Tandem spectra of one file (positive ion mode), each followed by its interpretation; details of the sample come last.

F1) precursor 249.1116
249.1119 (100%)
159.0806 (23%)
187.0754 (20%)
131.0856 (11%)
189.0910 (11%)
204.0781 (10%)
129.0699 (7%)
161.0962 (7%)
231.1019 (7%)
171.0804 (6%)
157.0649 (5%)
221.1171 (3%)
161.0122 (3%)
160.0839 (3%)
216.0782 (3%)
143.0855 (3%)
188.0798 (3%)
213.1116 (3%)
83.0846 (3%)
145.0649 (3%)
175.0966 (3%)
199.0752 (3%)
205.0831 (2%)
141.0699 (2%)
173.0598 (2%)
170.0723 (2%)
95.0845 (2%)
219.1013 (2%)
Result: Composition C14H17O4+; not identified further. Estimated probability 1.00. Eluted at 2.0 min.
Peaks:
- 83.0846: C6H11+
- 129.0699: C10H9+
- 131.0856: C10H11+
- 141.0699: C11H9+
- 143.0855: C11H11+
- 145.0649: C10H9O+
- 157.0649: C11H9O+ loss of C3H8O3
- 159.0806: C11H11O+ loss of C3H6O3
- 161.0962: C11H13O+ loss of C3H4O3
- 171.0804: C12H11O+ loss of C2H6O3
- 173.0598: C11H9O2+ loss of C3H8O2
- 187.0754: C12H11O2+ loss of C2H6O2
- 189.0910: C12H13O2+ loss of C2H4O2
- 199.0752: C13H11O2+ loss of CH6O2
- 204.0781: C12H12O3+•
- 216.0782: C13H12O3+•
- 219.1013: C13H15O3+ loss of CH2O
- 221.1171: C13H17O3+ loss of CO
- 231.1019: C14H15O3+ loss of H2O
- 249.1119: precursor

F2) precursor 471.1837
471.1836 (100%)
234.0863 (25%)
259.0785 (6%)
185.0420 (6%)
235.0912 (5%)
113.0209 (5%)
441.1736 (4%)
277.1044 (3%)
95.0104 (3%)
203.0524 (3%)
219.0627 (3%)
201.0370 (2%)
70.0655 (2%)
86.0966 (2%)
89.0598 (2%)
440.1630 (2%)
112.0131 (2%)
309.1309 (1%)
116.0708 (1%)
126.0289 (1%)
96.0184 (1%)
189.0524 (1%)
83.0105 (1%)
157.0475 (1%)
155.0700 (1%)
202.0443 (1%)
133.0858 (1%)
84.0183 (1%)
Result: Likely formula C20H32O11 ([M+Na]+, ion C20H32NaO11+). Likely class: Benzene and substituted derivatives. Estimated probability 0.98. Eluted at 1.8 min.
Peaks:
- 83.0105: C2H4NaO2+
- 89.0598: C4H9O2+
- 95.0104: C3H4NaO2+
- 113.0209: C3H6NaO3+
- 157.0475: C5H10NaO4+
- 185.0420: C6H10NaO5+
- 189.0524: C9H10NaO3+
- 201.0370: C6H10NaO6+
- 203.0524: C6H12NaO6+
- 219.0627: C10H12NaO4+
- 234.0863: C11H15NaO4+•
- 259.0785: C9H16NaO7+
- 277.1044: C13H18NaO5+
- 309.1309: C14H22NaO6+
- 441.1736: C19H30NaO10+ loss of CH2O
- 471.1836: precursor
Candidates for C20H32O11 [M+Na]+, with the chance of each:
- COc1cc(CCCO)cc(OC)c1OC(CO)COC1OC(CO)C(O)C(O)C1O (in silico): 19%
- COc1cc(OC(CO)COC2OC(CO)C(O)C(O)C2O)c(OC)cc1CCCO: 13%
- not listed: 68%

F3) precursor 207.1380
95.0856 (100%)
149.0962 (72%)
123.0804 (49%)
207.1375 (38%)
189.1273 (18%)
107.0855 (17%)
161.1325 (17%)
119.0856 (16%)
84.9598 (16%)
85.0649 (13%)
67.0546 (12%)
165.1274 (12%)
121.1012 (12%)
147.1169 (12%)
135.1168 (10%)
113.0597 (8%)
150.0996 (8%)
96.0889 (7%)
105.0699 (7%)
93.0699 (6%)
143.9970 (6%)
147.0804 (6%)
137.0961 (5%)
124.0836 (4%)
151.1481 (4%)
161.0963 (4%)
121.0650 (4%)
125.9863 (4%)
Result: Composition C13H19O2+; not identified further. Estimated probability 1.00. Eluted at 1.8 min.
Peaks:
- 67.0546: C5H7+
- 85.0649: C5H9O+
- 93.0699: C7H9+
- 95.0856: C7H11+
- 105.0699: C8H9+
- 107.0855: C8H11+
- 113.0597: C6H9O2+ loss of C7H10
- 119.0856: C9H11+ loss of C4H8O2
- 121.1012: C9H13+ loss of C4H6O2
- 123.0804: C8H11O+ loss of C5H8O
- 135.1168: C10H15+ loss of C3H4O2
- 137.0961: C9H13O+ loss of C4H6O
- 147.0804: C10H11O+ loss of C3H8O
- 147.1169: C11H15+ loss of C2H4O2
- 149.0962: C10H13O+ loss of C3H6O
- 151.1481: C11H19+ loss of C2O2
- 161.0963: C11H13O+ loss of C2H6O
- 161.1325: C12H17+ loss of CH2O2
- 165.1274: C11H17O+ loss of C2H2O
- 189.1273: C13H17O+ loss of H2O
- 207.1375: precursor
Candidates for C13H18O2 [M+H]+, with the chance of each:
- 4-Oxo-b-ionone, CC(=O)C=CC1=C(C)C(=O)CCC1(C)C: 8%
- 3,5,5-trimethyl-4-[(E)-3-oxobut-1-enyl]cyclohex-2-en-1-one, CC(=O)C=CC1C(C)=CC(=O)CC1(C)C: 5%
- not listed: 87%

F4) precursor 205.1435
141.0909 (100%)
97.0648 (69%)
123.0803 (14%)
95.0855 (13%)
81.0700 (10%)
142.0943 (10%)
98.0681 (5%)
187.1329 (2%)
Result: Likely formula C10H20O4 ([M+H]+, ion C10H21O4+). Estimated probability 0.99. Eluted at 2.1 min.
Peaks:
- 81.0700: C6H9+
- 95.0855: C7H11+
- 97.0648: C6H9O+
- 123.0803: C8H11O+ loss of C2H10O3
- 141.0909: C8H13O2+ loss of C2H8O2

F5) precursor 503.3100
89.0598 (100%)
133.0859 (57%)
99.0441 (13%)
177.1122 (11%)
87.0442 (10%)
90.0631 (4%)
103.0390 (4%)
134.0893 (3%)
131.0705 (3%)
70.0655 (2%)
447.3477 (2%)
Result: [M+H]+ of C22H46O12: undecaethylene glycol, OCCOCCOCCOCCOCCOCCOCCOCCOCCOCCOCCO. Likely class: Organooxygen compounds. Estimated probability 0.94. Eluted at 2.0 min.
Peaks:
- 87.0442: C4H7O2+
- 89.0598: C4H9O2+
- 99.0441: C5H7O2+
- 133.0859: C6H13O3+
- 177.1122: C8H17O4+
Candidates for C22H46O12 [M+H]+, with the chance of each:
- undecaethylene glycol, OCCOCCOCCOCCOCCOCCOCCOCCOCCOCCOCCO: 94%
- not listed: 6%

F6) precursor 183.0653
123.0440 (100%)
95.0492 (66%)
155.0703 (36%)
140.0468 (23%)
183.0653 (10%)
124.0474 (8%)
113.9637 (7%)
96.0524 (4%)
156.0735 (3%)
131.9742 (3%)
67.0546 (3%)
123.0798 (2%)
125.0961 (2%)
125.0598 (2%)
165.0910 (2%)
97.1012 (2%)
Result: Composition C9H11O4+; not identified further. Estimated probability 1.00. Eluted at 2.0 min.
Peaks:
- 95.0492: C6H7O+ loss of C3H4O3
- 123.0440: C7H7O2+ loss of C2H4O2
- 140.0468: C7H8O3+•
- 155.0703: C8H11O3+ loss of CO
- 183.0653: precursor

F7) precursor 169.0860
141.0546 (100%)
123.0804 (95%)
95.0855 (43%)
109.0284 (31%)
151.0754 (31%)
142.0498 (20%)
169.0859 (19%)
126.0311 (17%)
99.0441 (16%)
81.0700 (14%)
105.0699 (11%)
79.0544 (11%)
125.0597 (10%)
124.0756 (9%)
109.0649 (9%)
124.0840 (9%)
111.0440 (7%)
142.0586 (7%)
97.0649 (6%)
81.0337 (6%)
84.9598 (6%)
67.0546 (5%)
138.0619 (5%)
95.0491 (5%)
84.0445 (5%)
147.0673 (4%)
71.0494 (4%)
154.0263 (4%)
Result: Composition C9H13O3+; not identified further. Estimated probability 1.00. Eluted at 1.8 min.
Peaks:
- 67.0546: C5H7+
- 71.0494: C4H7O+ loss of C5H6O2
- 79.0544: C6H7+ loss of C3H6O3
- 81.0337: C5H5O+ loss of C4H8O2
- 81.0700: C6H9+ loss of C3H4O3
- 95.0491: C6H7O+ loss of C3H6O2
- 95.0855: C7H11+ loss of C2H2O3
- 97.0649: C6H9O+ loss of C3H4O2
- 99.0441: C5H7O2+ loss of C4H6O
- 105.0699: C8H9+ loss of CH2O2 + H2O
- 109.0284: C6H5O2+ loss of C3H8O
- 109.0649: C7H9O+ loss of C2H4O2
- 111.0440: C6H7O2+ loss of C3H6O
- 123.0804: C8H11O+ loss of CH2O2
- 125.0597: C7H9O2+ loss of C2H4O
- 126.0311: C6H6O3+•
- 141.0546: C7H9O3+ loss of C2H4
- 151.0754: C9H11O2+ loss of H2O
- 169.0859: precursor

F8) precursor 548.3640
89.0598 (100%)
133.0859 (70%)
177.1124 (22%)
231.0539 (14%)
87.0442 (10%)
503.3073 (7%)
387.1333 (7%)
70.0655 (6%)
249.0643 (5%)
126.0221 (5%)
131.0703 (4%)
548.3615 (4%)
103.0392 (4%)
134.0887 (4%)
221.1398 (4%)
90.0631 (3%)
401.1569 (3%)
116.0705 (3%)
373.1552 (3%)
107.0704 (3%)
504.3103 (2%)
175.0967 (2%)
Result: Likely formula C24H50O12 ([M+NH4]+, ion C24H54NO12+). Likely class: Organooxygen compounds. Estimated probability 0.94. Eluted at 2.0 min.
Peaks:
- 87.0442: C4H7O2+
- 89.0598: C4H9O2+
- 131.0703: C6H11O3+
- 133.0859: C6H13O3+
- 177.1124: C8H17O4+
- 503.3073: C22H47O12+ loss of C2H7N
- 548.3615: precursor

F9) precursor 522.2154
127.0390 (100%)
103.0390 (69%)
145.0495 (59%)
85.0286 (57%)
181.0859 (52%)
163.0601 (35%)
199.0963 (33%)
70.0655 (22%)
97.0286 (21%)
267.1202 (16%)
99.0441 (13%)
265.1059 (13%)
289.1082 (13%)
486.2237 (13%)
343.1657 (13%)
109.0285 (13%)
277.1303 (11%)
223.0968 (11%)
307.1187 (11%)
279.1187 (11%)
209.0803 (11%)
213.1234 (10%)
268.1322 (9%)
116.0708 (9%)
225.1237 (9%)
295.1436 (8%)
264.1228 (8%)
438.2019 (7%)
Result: Composition C22H36NO13+; not identified further. Estimated probability 0.99. Eluted at 1.8 min.
Peaks:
- 85.0286: C4H5O2+
- 97.0286: C5H5O2+
- 99.0441: C5H7O2+
- 103.0390: C4H7O3+
- 109.0285: C6H5O2+
- 127.0390: C6H7O3+
- 145.0495: C6H9O4+
- 163.0601: C6H11O5+
- 181.0859: C10H13O3+
- 199.0963: C10H15O4+
- 209.0803: C11H13O4+
- 223.0968: C12H15O4+
- 264.1228: C14H18NO4+
- 265.1059: C14H17O5+
- 268.1322: C17H18NO2+
- 277.1303: C15H19NO4+•

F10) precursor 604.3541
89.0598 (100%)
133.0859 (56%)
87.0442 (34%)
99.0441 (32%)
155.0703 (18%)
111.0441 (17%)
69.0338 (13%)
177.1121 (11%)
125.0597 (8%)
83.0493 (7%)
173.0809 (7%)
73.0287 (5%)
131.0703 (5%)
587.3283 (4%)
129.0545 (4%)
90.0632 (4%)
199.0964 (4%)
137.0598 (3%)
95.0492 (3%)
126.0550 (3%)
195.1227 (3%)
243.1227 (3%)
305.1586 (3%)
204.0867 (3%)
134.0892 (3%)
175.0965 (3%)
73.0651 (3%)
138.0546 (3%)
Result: Likely formula C26H50O14 ([M+NH4]+, ion C26H54NO14+). Estimated probability 0.96. Eluted at 2.1 min.
Peaks:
- 69.0338: C4H5O+
- 73.0287: C3H5O2+
- 83.0493: C5H7O+
- 87.0442: C4H7O2+
- 89.0598: C4H9O2+
- 99.0441: C5H7O2+
- 111.0441: C6H7O2+
- 125.0597: C7H9O2+
- 129.0545: C6H9O3+
- 131.0703: C6H11O3+
- 133.0859: C6H13O3+
- 155.0703: C8H11O3+
- 173.0809: C8H13O4+
- 177.1121: C8H17O4+
- 587.3283: C26H51O14+ loss of NH3

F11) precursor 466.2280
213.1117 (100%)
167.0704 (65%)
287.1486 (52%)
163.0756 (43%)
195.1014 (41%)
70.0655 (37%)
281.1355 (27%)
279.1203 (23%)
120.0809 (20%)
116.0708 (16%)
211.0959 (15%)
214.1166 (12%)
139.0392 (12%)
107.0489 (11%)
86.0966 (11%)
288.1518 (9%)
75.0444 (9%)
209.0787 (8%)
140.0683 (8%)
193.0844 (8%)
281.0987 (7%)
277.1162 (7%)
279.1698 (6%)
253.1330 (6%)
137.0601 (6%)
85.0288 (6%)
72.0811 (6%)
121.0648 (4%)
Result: Composition C20H36NO11+; not identified further. Estimated probability 1.00. Eluted at 1.9 min.
Peaks:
- 75.0444: C3H7O2+
- 85.0288: C4H5O2+
- 107.0489: C7H7O+
- 137.0601: C8H9O2+
- 139.0392: C7H7O3+
- 163.0756: C10H11O2+
- 167.0704: C9H11O3+
- 195.1014: C11H15O3+
- 211.0959: C11H15O4+
- 213.1117: C11H17O4+
- 287.1486: C14H23O6+

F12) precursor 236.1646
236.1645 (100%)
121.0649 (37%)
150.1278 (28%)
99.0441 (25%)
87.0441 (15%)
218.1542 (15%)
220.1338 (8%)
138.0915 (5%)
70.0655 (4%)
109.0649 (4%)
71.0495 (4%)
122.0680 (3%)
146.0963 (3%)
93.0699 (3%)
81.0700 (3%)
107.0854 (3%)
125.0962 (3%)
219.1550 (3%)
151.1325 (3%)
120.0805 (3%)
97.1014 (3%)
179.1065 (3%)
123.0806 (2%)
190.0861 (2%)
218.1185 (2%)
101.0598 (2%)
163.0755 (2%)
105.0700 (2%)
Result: Likely formula C14H21NO2 ([M+H]+, ion C14H22NO2+). Estimated probability 0.86. Eluted at 2.0 min.
Peaks:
- 70.0655: C4H8N+
- 71.0495: C4H7O+
- 81.0700: C6H9+
- 87.0441: C4H7O2+
- 93.0699: C7H9+
- 97.1014: C7H13+
- 99.0441: C5H7O2+
- 101.0598: C5H9O2+
- 105.0700: C8H9+
- 107.0854: C8H11+
- 109.0649: C7H9O+
- 120.0805: C8H10N+
- 121.0649: C8H9O+
- 123.0806: C8H11O+
- 125.0962: C8H13O+
- 138.0915: C8H12NO+ loss of C6H10O
- 146.0963: C10H12N+ loss of C4H10O2
- 150.1278: C10H16N+ loss of C4H6O2
- 163.0755: C10H11O2+ loss of C4H11N
- 179.1065: C11H15O2+ loss of C3H7N
- 218.1542: C14H20NO+ loss of H2O
- 220.1338: C13H18NO2+ loss of CH4
- 236.1645: precursor

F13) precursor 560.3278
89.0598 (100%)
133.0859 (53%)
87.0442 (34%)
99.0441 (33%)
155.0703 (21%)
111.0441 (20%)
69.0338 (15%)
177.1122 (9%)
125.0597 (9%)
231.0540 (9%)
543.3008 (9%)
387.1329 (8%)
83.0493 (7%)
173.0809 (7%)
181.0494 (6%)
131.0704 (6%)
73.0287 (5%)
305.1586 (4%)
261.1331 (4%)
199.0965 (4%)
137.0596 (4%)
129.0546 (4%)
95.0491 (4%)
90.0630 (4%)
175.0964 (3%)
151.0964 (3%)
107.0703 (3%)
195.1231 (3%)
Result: Likely formula C24H46O13 ([M+NH4]+, ion C24H50NO13+). Estimated probability 0.98. Eluted at 2.0 min.
Peaks:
- 69.0338: C4H5O+
- 73.0287: C3H5O2+
- 83.0493: C5H7O+
- 87.0442: C4H7O2+
- 89.0598: C4H9O2+
- 99.0441: C5H7O2+
- 111.0441: C6H7O2+
- 125.0597: C7H9O2+
- 131.0704: C6H11O3+
- 133.0859: C6H13O3+
- 137.0596: C8H9O2+
- 155.0703: C8H11O3+
- 173.0809: C8H13O4+
- 177.1122: C8H17O4+
- 181.0494: C9H9O4+
- 199.0965: C10H15O4+
- 261.1331: C12H21O6+
- 305.1586: C14H25O7+
- 543.3008: C24H47O13+ loss of NH3

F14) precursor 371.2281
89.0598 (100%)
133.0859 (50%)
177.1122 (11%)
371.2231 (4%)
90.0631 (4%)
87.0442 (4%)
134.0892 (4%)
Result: [M+H]+ of C16H34O9: Octaethylene glycol, OCCOCCOCCOCCOCCOCCOCCOCCO. Likely class: Organooxygen compounds. Estimated probability 0.92. Eluted at 1.8 min.
Peaks:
- 89.0598: C4H9O2+
- 133.0859: C6H13O3+
- 177.1122: C8H17O4+
Candidates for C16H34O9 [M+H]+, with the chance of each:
- Octaethylene glycol, OCCOCCOCCOCCOCCOCCOCCOCCO: 92%
- not listed: 8%

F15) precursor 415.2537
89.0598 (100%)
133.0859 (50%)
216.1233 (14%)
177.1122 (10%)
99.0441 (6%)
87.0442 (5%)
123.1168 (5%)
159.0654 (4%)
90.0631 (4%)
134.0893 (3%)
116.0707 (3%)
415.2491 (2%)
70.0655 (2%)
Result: [M+H]+ of C18H38O10. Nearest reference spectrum Nonaethylene glycol, C(COCCO)OCCOCCOCCOCCOCCOCCOCCO; the fit is partial, so an isomer is as likely. Compound class: Organic oxygen compounds / Organooxygen compounds. Eluted at 1.9 min.
Peaks:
- 87.0442: C4H7O2+
- 89.0598: C4H9O2+
- 133.0859: C6H13O3+
- 177.1122: C8H17O4+
- 415.2491: precursor

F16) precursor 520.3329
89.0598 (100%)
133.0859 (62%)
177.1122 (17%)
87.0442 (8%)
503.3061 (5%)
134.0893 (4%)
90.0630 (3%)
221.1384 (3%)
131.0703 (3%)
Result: Putatively undecaethylene glycol (C22H46O12, [M+NH4]+): OCCOCCOCCOCCOCCOCCOCCOCCOCCOCCOCCO. Compound class: Organic oxygen compounds > Organooxygen compounds. Eluted at 2.0 min.
Peaks:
- 87.0442: C4H7O2+
- 89.0598: C4H9O2+
- 131.0703: C6H11O3+
- 133.0859: C6H13O3+
- 177.1122: C8H17O4+
- 221.1384: C10H21O5+
- 503.3061: C22H47O12+ loss of NH3

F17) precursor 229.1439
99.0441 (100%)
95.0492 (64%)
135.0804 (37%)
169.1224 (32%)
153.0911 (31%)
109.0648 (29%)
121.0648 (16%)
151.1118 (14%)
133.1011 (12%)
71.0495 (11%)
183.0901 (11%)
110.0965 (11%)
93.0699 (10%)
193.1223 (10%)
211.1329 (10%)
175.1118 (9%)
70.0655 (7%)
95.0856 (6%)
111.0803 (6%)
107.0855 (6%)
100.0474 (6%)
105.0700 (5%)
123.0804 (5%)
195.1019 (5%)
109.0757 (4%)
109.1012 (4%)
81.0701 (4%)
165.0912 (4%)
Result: Likely formula C12H20O4 ([M+H]+, ion C12H21O4+). Estimated probability 0.95. Eluted at 1.8 min.
Peaks:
- 71.0495: C4H7O+
- 93.0699: C7H9+
- 95.0492: C6H7O+
- 95.0856: C7H11+
- 99.0441: C5H7O2+
- 105.0700: C8H9+
- 107.0855: C8H11+
- 109.0648: C7H9O+
- 109.1012: C8H13+
- 111.0803: C7H11O+
- 121.0648: C8H9O+
- 123.0804: C8H11O+
- 133.1011: C10H13+ loss of C2H8O4
- 135.0804: C9H11O+ loss of C3H10O3
- 151.1118: C10H15O+ loss of C2H6O3
- 153.0911: C9H13O2+ loss of C3H8O2
- 169.1224: C10H17O2+ loss of C2H4O2
- 175.1118: C12H15O+ loss of 3 H2O
- 193.1223: C12H17O2+ loss of 2 H2O
- 195.1019: C11H15O3+ loss of CH6O
- 211.1329: C12H19O3+ loss of H2O

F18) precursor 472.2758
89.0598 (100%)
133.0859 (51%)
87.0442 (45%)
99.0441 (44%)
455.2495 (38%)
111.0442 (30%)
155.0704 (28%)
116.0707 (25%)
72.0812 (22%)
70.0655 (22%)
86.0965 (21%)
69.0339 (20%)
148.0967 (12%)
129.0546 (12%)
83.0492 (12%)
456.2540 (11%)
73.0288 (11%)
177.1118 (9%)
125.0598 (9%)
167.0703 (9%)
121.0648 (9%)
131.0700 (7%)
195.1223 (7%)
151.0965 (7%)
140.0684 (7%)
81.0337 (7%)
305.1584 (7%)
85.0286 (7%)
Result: Composition C20H42NO11+; not identified further. Estimated probability 0.97. Eluted at 1.9 min.
Peaks:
- 69.0339: C4H5O+
- 73.0288: C3H5O2+
- 81.0337: C5H5O+
- 83.0492: C5H7O+
- 85.0286: C4H5O2+
- 87.0442: C4H7O2+
- 89.0598: C4H9O2+
- 99.0441: C5H7O2+
- 111.0442: C6H7O2+
- 121.0648: C8H9O+
- 125.0598: C7H9O2+
- 129.0546: C6H9O3+
- 131.0700: C6H11O3+
- 133.0859: C6H13O3+
- 151.0965: C6H15O4+
- 155.0704: C8H11O3+
- 167.0703: C9H11O3+
- 177.1118: C8H17O4+
- 195.1223: C8H19O5+
- 455.2495: C20H39O11+ loss of NH3

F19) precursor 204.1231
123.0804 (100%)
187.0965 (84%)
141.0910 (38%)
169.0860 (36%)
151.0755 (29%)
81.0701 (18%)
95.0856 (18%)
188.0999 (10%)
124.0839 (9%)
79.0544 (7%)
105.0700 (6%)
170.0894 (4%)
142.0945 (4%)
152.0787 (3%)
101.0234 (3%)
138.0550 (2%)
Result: Composition C9H18NO4+; not identified further. Estimated probability 1.00. Eluted at 1.9 min.
Peaks:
- 79.0544: C6H7+
- 81.0701: C6H9+
- 95.0856: C7H11+
- 105.0700: C8H9+ loss of CH9NO4
- 123.0804: C8H11O+ loss of CH7NO3
- 141.0910: C8H13O2+ loss of CH5NO2
- 151.0755: C9H11O2+ loss of 2 H2O + NH3
- 169.0860: C9H13O3+ loss of H2O + NH3
- 187.0965: C9H15O4+ loss of NH3

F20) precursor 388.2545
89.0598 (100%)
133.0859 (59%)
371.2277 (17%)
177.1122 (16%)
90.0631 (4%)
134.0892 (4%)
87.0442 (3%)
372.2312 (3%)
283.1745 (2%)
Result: [M+NH4]+ of C16H34O9: Octaethylene glycol, OCCOCCOCCOCCOCCOCCOCCOCCO. Likely class: Organooxygen compounds. Estimated probability 0.90. Eluted at 1.8 min.
Peaks:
- 89.0598: C4H9O2+
- 133.0859: C6H13O3+
- 177.1122: C8H17O4+
- 371.2277: C16H35O9+ loss of NH3
Candidates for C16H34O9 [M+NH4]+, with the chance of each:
- Octaethylene glycol, OCCOCCOCCOCCOCCOCCOCCOCCO: 90%
- not listed: 10%

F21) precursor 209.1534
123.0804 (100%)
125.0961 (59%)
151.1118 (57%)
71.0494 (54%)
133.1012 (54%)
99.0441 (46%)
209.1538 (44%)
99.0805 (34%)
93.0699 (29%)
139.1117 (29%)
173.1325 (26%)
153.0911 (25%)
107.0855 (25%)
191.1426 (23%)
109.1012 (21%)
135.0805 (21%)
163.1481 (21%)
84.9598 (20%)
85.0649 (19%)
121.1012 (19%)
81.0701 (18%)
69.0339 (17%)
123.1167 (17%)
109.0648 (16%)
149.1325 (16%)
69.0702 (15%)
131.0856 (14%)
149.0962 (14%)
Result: Composition C13H21O2+; not identified further. Estimated probability 1.00. Eluted at 2.0 min.
Peaks:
- 69.0339: C4H5O+
- 69.0702: C5H9+
- 71.0494: C4H7O+
- 81.0701: C6H9+
- 85.0649: C5H9O+
- 93.0699: C7H9+
- 99.0441: C5H7O2+
- 99.0805: C6H11O+
- 107.0855: C8H11+
- 109.0648: C7H9O+
- 109.1012: C8H13+
- 121.1012: C9H13+ loss of C4H8O2
- 123.0804: C8H11O+ loss of C5H10O
- 123.1167: C9H15+ loss of C4H6O2
- 125.0961: C8H13O+ loss of C5H8O
- 131.0856: C10H11+ loss of C3H10O2
- 133.1012: C10H13+ loss of C3H8O2
- 135.0805: C9H11O+ loss of C4H10O
- 139.1117: C9H15O+ loss of C4H6O
- 149.0962: C10H13O+ loss of C3H8O
- 149.1325: C11H17+ loss of C2H4O2
- 151.1118: C10H15O+ loss of C3H6O
- 153.0911: C9H13O2+ loss of C4H8
- 163.1481: C12H19+ loss of CH2O2
- 173.1325: C13H17+ loss of 2 H2O
- 191.1426: C13H19O+ loss of H2O
- 209.1538: precursor

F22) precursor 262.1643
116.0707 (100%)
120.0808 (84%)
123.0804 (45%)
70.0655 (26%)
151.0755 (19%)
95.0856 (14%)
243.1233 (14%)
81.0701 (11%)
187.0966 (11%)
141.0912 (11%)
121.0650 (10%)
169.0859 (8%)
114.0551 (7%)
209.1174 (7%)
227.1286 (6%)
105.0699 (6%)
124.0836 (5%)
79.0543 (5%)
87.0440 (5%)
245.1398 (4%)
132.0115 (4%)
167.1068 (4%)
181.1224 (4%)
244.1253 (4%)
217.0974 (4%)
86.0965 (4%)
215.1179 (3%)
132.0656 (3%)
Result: Composition C12H24NO5+; not identified further. Estimated probability 0.97. Eluted at 1.8 min.
Peaks:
- 79.0543: C6H7+
- 81.0701: C6H9+
- 87.0440: C4H7O2+
- 95.0856: C7H11+
- 105.0699: C8H9+
- 121.0650: C8H9O+
- 123.0804: C8H11O+
- 141.0912: C8H13O2+
- 151.0755: C9H11O2+
- 167.1068: C10H15O2+ loss of C2H9NO3
- 169.0859: C9H13O3+ loss of C3H11NO2
- 187.0966: C9H15O4+ loss of C3H9NO
- 209.1174: C12H17O3+ loss of 2 H2O + NH3
- 227.1286: C12H19O4+ loss of H2O + NH3
- 245.1398: C12H21O5+ loss of NH3

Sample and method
Organism or sample type: Homo sapiens
Instrument: Q Exactive
Method: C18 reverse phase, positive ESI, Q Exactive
Extract: ethanol-water (9:1)
Material: feces
Time: day 9
Repository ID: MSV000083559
